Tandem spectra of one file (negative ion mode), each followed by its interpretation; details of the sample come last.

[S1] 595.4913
595.4924 | 100 C36H67O6- (precursor)
297.2422 | 40 C18H33O3-
299.2579 | 17 C18H35O3-
313.2372 | 11 C18H33O4-
279.2319 | 8 C18H31O2-
577.4849 | 7 C36H65O5- loss of H2O
295.2265 | 6 C18H31O3-
315.2526 | 6 C18H35O4-
559.4703 | 2 C36H63O4- loss of 2 H2O
281.2473 | 2 C18H33O2-
171.1019 | 2 C9H15O3-
515.4818 | 1
155.1070 | 1
277.2158 | 1
Call: The ion is C36H67O6-. Elutes at 2.7 min. Collision energy 35.

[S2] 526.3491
466.3282 | 100 C23H49NO6P- loss of C2H4O2
377.2444 | 7 C19H38O5P-
78.9585 | 6 O3P-
168.0420 | 4 C4H11NO4P-
Call: C25H53NO8P-; most likely C24H52NO6P as [M+HCOO]-. No structure assigned. Likely class: Glycerophospholipids. Elutes at 2.6 min. Collision energy 35.

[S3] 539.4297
311.2215 | 100 C18H31O4-
227.2007 | 55 C14H27O2-
539.4297 | 40 C32H59O6- (precursor)
171.1020 | 15 C9H15O3-
293.2110 | 12 C18H29O3-
211.1331 | 7 C12H19O3-
285.2058 | 4
329.2319 | 4
197.1174 | 4
Call: The ion is C32H59O6-. Elutes at 3.0 min. Collision energy 35.

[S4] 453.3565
281.2472 | 100 C18H33O2-
127.1121 | 4 C8H15O-
Call: The ion is C27H49O5-. Elutes at 2.8 min. Collision energy 35.

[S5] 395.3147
281.2472 | 100 C18H33O2-
131.0706 | 39 C6H11O3-
113.0601 | 9 C6H9O2-
395.3152 | 5 C24H43O4- (precursor)
85.0653 | 3
Call: C24H43O4-; most likely C24H44O4 as [M-H]-. No structure assigned. Elutes at 2.7 min. Collision energy 35.

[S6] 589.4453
311.2215 | 100 C18H31O4-
589.4454 | 68 C36H61O6- (precursor)
277.2161 | 45 C18H29O2-
309.2058 | 28 C18H29O4-
279.2318 | 27 C18H31O2-
293.2111 | 14
171.1019 | 12 C9H15O3-
211.1331 | 9
291.1952 | 8
295.2266 | 8 C18H31O3-
329.2320 | 6 C18H33O5-
251.1641 | 5
197.1175 | 4
201.1123 | 3
185.1176 | 3
Call: Level 3: related to *OC(C=CCC=CCCCCC)CCCCCCC(=O)O with * = one 16:1 acyl chain, with +C2H2O2 (+58.0055 Da). Ion C36H61O6-, neutral C36H62O6. The link is tentative. Elutes at 2.7 min. Collision energy 35.

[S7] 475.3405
475.3413 | 100 C29H47O5- (precursor)
165.0549 | 50 C9H9O3-
209.0444 | 12 C10H9O5-
221.8660 | 6
137.0600 | 6 C8H9O2-
264.1512 | 4
89.8946 | 3
421.1017 | 3
102.9784 | 3
Call: The ion is C29H47O5-. Elutes at 2.8 min. Collision energy 35.

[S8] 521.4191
521.4185 | 100 C32H57O5- (precursor)
225.1846 | 90 C14H25O2-
295.2260 | 89 C18H31O3-
279.2311 | 21 C18H31O2-
253.2156 | 18 C16H29O2-
227.2003 | 15 C14H27O2-
241.1794 | 13 C14H25O3-
313.2364 | 13 C18H33O4-
267.1949 | 12 C16H27O3-
277.2156 | 11 C18H29O2-
293.2104 | 8 C18H29O3-
171.1017 | 7 C9H15O3-
281.2471 | 6 C18H33O2-
297.2409 | 6 C18H33O3-
223.1689 | 6 C14H23O2-
251.2018 | 5 C16H27O2-
475.3845 | 5
112.9851 | 4
Call: The ion is C32H57O5-. Elutes at 3.1 min. Collision energy 35.

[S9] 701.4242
655.4244 | 100 C39H59O8- loss of CH2O2
277.1815 | 25 C17H25O3-
437.2558 | 17 C24H37O7-
347.2236 | 15 C21H31O4-
205.1603 | 4
395.2446 | 4
Call: The ion is C40H61O10-. Elutes at 2.4 min. Collision energy 35.

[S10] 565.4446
311.2212 | 100 C18H31O4-
253.2160 | 56 C16H29O2-
565.4446 | 35 C34H61O6- (precursor)
293.2106 | 12 C18H29O3-
171.1018 | 11 C9H15O3-
211.1328 | 7 C12H19O3-
329.2317 | 4 C18H33O5-
Call: The ion is C34H61O6-. Elutes at 3.0 min. Collision energy 35.

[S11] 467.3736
281.2472 | 100 C18H33O2-
185.1174 | 5 C10H17O3-
467.3724 | 4 C28H51O5- (precursor)
Call: C28H51O5-; most likely C28H52O5 as [M-H]-. No structure assigned. Elutes at 2.9 min. Collision energy 35.
Structure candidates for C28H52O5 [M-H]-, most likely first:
  CCCCCCCCC=CCCCCCCCC(=O)OC(CCCCCCCO)CC(=O)O (in silico): 5%
  CCCCCCCCC=CCCCCCCCC(=O)OC(CCCCCC(C)O)CC(=O)O (in silico): 3%
  something else: 92%

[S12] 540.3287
255.2318 | 100 C16H31O2-
480.3082 | 66 C23H47NO7P- loss of C2H4O2
494.4003 | 52
313.2281 | 24
281.2470 | 24
297.2427 | 21 C18H33O3-
116.9845 | 20
225.1835 | 19 C14H25O2-
454.6959 | 19
534.3647 | 19
416.8141 | 18
291.8311 | 18
282.2498 | 18
314.2298 | 17 C17H32NO4-
262.0529 | 17
311.2215 | 17 C18H31O4-
108.8874 | 17
Call: Level 3: LPC 16:0 | C24H50NO7P | [M+HCOO]-. Elutes at 2.4 min. Collision energy 35.

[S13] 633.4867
303.2314 | 100 C20H31O2-
329.2469 | 96 C22H33O2-
587.4277 | 18
285.2576 | 13 C21H33-
279.2313 | 12 C18H31O2-
295.2259 | 11 C18H31O3-
293.2110 | 11 C18H29O3-
297.2417 | 8 C18H33O3-
353.2306 | 8
259.2416 | 7 C19H31-
311.2213 | 5 C18H31O4-
371.2427 | 4
171.1022 | 4
319.2254 | 4
327.2148 | 4
317.2110 | 3
Call: The ion is C42H65O4-. Elutes at 2.5 min. Collision energy 35.

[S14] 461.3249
415.3201 | 100 C25H44NaO3- loss of CH2O2
397.2925 | 24
461.3259 | 16 C26H46NaO5- (precursor)
281.2463 | 14
417.3364 | 11 C25H46NaO3- loss of CO2
178.0970 | 8
Call: The ion is C26H46NaO5-. This ion alone may not settle the call. Elutes at 2.5 min. Collision energy 35.

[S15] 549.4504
549.4503 | 100 C34H61O5- (precursor)
269.2111 | 49 C16H29O3-
297.2422 | 21 C18H33O3-
295.2264 | 19 C18H31O3-
271.2267 | 10 C16H31O3-
279.2318 | 10 C18H31O2-
277.2162 | 8 C18H29O2-
251.2006 | 8 C16H27O2-
253.2162 | 5 C16H29O2-
171.1019 | 4 C9H15O3-
281.2475 | 3 C18H33O2-
183.1018 | 3 C10H15O3-
267.1949 | 2 C16H27O3-
185.1177 | 2 C10H17O3-
155.1073 | 2 C9H15O2-
195.1387 | 2 C12H19O2-
Call: C34H61O5-; most likely C34H62O5 as [M-H]-. No structure assigned. Elutes at 3.1 min. Collision energy 35.

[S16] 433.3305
433.3304 | 100 C27H45O4- (precursor)
415.3198 | 3 C27H43O3- loss of H2O
371.3302 | 3 C26H43O- loss of CH2O3
317.2832 | 1 C22H37O-
389.3407 | 1 C26H45O2- loss of CO2
315.2677 | 1 C22H35O-
Call: The ion is C27H45O4-. Elutes at 2.6 min. Collision energy 35.

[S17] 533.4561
279.2317 | 100 C18H31O2-
253.2161 | 57 C16H29O2-
397.2341 | 5
Call: The ion is C34H61O4-. Likely class: Fatty Acyls. Elutes at 2.5 min. Collision energy 35.

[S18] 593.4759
593.4763 | 100 C36H65O6- (precursor)
297.2420 | 44 C18H33O3-
295.2264 | 25 C18H31O3-
279.2315 | 6 C18H31O2-
313.2368 | 6 C18H33O4-
575.4684 | 6 C36H63O5- loss of H2O
277.2159 | 5 C18H29O2-
171.1018 | 2 C9H15O3-
315.2525 | 2 C18H35O4-
195.1380 | 2 C12H19O2-
311.2214 | 2 C18H31O4-
299.2574 | 2 C18H35O3-
183.1384 | 2
557.4566 | 2
281.2476 | 1
408.3466 | 1
Call: The ion is C36H65O6-. Elutes at 2.5 min. Collision energy 35.

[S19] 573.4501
295.2265 | 100 C18H31O3-
573.4504 | 82 C36H61O5- (precursor)
277.2161 | 55 C18H29O2-
195.1381 | 10 C12H19O2-
171.1018 | 7 C9H15O3-
529.4615 | 6 C35H61O3- loss of CO2
293.2110 | 5 C18H29O3-
183.1381 | 5 C11H19O2-
183.1018 | 4
279.2312 | 3
297.2418 | 3
Call: The ion is C36H61O5-. Likely class: Fatty Acyls. Elutes at 3.0 min. Collision energy 35.

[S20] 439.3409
281.2473 | 100 C18H33O2-
157.0864 | 3
Call: C26H47O5-; most likely C26H48O5 as [M-H]-. No structure assigned. Elutes at 2.6 min. Collision energy 35.

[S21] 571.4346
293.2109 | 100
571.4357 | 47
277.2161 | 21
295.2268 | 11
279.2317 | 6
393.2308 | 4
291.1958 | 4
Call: The ion is C34H60NaO5-. This ion alone may not settle the call. Elutes at 3.1 min. Collision energy 35.

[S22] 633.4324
587.4290 | 100 C34H60NaO6- loss of CH2O2
311.2216 | 60
253.2162 | 52
369.2272 | 27
351.2164 | 25
281.2475 | 23
171.1017 | 19 C9H15O3-
565.4465 | 18
333.2041 | 11
193.0837 | 11 C9H14NaO3-
233.1147 | 11 C12H18NaO3-
293.2108 | 8
139.1121 | 7 C9H15O-
211.1331 | 6 C12H19O3-
279.2318 | 5
207.0992 | 5 C10H16NaO3-
127.0757 | 4 C7H11O2-
315.1928 | 4
Call: The ion is C35H62NaO8-. Likely class: Fatty Acyls. This ion alone may not settle the call. Elutes at 3.1 min. Collision energy 35.

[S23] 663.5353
331.2627 | 100 C22H35O2-
Call: The ion is C44H71O4-. Likely class: Fatty Acyls. Elutes at 2.8 min. Collision energy 35.

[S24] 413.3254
255.2317 | 100 C16H31O2-
115.0757 | 7 C6H11O2-
367.3199 | 4 C23H43O3- loss of CH2O2
157.0863 | 3
227.2005 | 3
175.0966 | 3
Call: The ion is C24H45O5-. Elutes at 2.5 min. Collision energy 35.

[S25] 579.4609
311.2213 | 100 C18H31O4-
267.2316 | 74 C17H31O2-
579.4618 | 65 C35H63O6- (precursor)
293.2108 | 19 C18H29O3-
211.1327 | 9 C12H19O3-
329.2319 | 8 C18H33O5-
281.2470 | 6 C18H33O2-
171.1016 | 6 C9H15O3-
297.2057 | 5 C17H29O4-
139.1118 | 3
Call: The ion is C35H63O6-. Likely class: Fatty Acyls. Elutes at 3.0 min. Collision energy 35.

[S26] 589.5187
307.2629 | 100 C20H35O2-
281.2473 | 68 C18H33O2-
293.2110 | 38 C18H29O3-
309.2057 | 37 C18H29O4-
279.2318 | 27 C18H31O2-
277.2161 | 17 C18H29O2-
291.1953 | 15 C18H27O3-
311.2214 | 14 C18H31O4-
171.1018 | 12 C9H15O3-
295.2266 | 7 C18H31O3-
335.2216 | 5 C20H31O4-
253.2160 | 3
211.1330 | 3
Call: The ion is C38H69O4-. Elutes at 3.0 min. Collision energy 35.

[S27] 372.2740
326.2684 | 100 C19H36NO3- loss of CH2O2
237.2207 | 18 C16H29O-
70.0292 | 15 C3H4NO-
263.2365 | 11 C18H31O-
278.2476 | 7 C18H32NO- loss of C2H6O4
328.2715 | 4
266.2485 | 4
298.2738 | 3
357.8927 | 3
120.1000 | 3
296.2579 | 3
Call: The ion is C20H38NO5-. Elutes at 2.6 min. Collision energy 35.

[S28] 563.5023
281.2472 | 100 C18H33O2-
Call: The ion is C36H67O4-. Likely class: Fatty Acyls. Elutes at 2.9 min. Collision energy 35.

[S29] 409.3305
281.2472 | 100 C18H33O2-
145.0864 | 45 C7H13O3-
127.0759 | 11 C7H11O2-
409.3304 | 7 C25H45O4- (precursor)
99.0811 | 4 C6H11O-
Call: C25H45O4-; most likely C25H46O4 as [M-H]-. No structure assigned. Elutes at 2.8 min. Collision energy 35.

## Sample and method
Sample origin: Homo sapiens
MS platform: Obitrap ID-X Tribrid
Method: HILIC, negative ESI, metabolomics
Decomposition stage: Skeletonised
Material: tibial bone
Clinical group: deceased body donor
Time: 872 days post-mortem
Study: The “ForensOMICS” approach to forensic post-mortem interval estimation: combining metabolomics, lipidomics and proteomics for the analysis human skeletal remains
Accession: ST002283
